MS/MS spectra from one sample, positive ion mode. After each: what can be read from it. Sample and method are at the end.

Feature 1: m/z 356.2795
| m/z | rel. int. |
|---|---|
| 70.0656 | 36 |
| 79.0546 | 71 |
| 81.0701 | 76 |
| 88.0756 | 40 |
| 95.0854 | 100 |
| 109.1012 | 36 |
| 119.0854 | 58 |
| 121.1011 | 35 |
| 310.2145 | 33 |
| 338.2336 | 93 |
The ion is C20H38NO4+. It comes off at 10.7 min.
Peaks:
- 79.0546 C6H7+
- 81.0701 C6H9+
- 95.0854 C7H11+
- 109.1012 C8H13+
- 119.0854 C9H11+
- 121.1011 C9H13+
- 310.2145 C18H30O4+•

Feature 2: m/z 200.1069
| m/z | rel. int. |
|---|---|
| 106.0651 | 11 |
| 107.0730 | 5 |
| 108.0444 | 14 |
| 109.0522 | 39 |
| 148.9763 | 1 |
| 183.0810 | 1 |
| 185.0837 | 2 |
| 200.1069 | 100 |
Ion C13H14NO+, likely [M+H]+ of C13H13NO; structure open. Likely class: Benzene and substituted derivatives. It comes off at 10.7 min.
Peaks:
- 106.0651 C7H8N+ (C6H6O lost)
- 107.0730 C7H9N+•
- 108.0444 C6H6NO+ (C7H8 lost)
- 109.0522 C6H7NO+•
- 200.1069 precursor

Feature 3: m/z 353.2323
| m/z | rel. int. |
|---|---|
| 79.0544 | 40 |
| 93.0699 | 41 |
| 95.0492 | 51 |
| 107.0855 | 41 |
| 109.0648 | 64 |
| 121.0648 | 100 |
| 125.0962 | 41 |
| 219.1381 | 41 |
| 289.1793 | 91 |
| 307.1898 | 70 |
The ion is C20H33O5+. It comes off at 10.7 min.
Peaks:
- 79.0544 C6H7+
- 93.0699 C7H9+
- 95.0492 C6H7O+
- 107.0855 C8H11+
- 109.0648 C7H9O+
- 121.0648 C8H9O+
- 125.0962 C8H13O+
- 219.1381 C14H19O2+
- 289.1793 C18H25O3+ (C2H8O2 lost)
- 307.1898 C18H27O4+ (C2H6O lost)

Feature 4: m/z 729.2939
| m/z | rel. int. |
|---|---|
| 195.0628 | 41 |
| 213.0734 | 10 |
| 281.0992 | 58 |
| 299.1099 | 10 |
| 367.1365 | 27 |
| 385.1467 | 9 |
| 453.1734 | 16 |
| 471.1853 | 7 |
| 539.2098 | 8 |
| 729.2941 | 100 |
Ion C32H50NaO17+, likely [M+Na]+ of C32H50O17; structure open. Likely class: Carboxylic acids and derivatives. It comes off at 10.8 min.
Possible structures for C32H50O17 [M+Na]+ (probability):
- CC(O)CC(=O)OC(C)CC(=O)OC(C)CC(=O)OC(C)CC(=O)OC(C)CC(=O)OC(C)CC(=O)OC(C)CC(=O)OC(C)CC(=O)O (in silico) 0.23
- not listed 0.77
Peaks:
- 195.0628 C8H12NaO4+
- 213.0734 C8H14NaO5+
- 281.0992 C12H18NaO6+
- 299.1099 C12H20NaO7+
- 367.1365 C16H24NaO8+
- 385.1467 C16H26NaO9+
- 453.1734 C20H30NaO10+
- 539.2098 C24H36NaO12+
- 729.2941 precursor

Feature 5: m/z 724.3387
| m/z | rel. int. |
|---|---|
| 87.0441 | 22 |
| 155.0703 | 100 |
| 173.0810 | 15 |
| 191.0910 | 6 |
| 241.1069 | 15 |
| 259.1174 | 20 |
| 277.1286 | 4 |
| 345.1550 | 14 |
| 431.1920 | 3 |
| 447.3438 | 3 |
Ion C32H54NO17+, likely [M+NH4]+ of C32H50O17; structure open. Likely class: Carboxylic acids and derivatives. It comes off at 10.8 min.
Possible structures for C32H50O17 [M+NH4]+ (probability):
- CC(O)CC(=O)OC(C)CC(=O)OC(C)CC(=O)OC(C)CC(=O)OC(C)CC(=O)OC(C)CC(=O)OC(C)CC(=O)OC(C)CC(=O)O (in silico) 0.24
- not listed 0.76
Peaks:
- 87.0441 C4H7O2+
- 155.0703 C8H11O3+
- 173.0810 C8H13O4+
- 191.0910 C8H15O5+
- 241.1069 C12H17O5+
- 259.1174 C12H19O6+
- 277.1286 C12H21O7+
- 345.1550 C16H25O8+

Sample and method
Species: Solanum lycopersicum
MS platform: Q Exactive
Preparation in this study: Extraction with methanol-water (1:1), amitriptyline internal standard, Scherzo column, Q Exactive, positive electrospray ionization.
Sample: extract: methanol-water (1:1); material: Seedling; method: Scherzo column, positive ESI, Q Exactive; time: 48h
Study: Tomato Endophyte Positive Mode
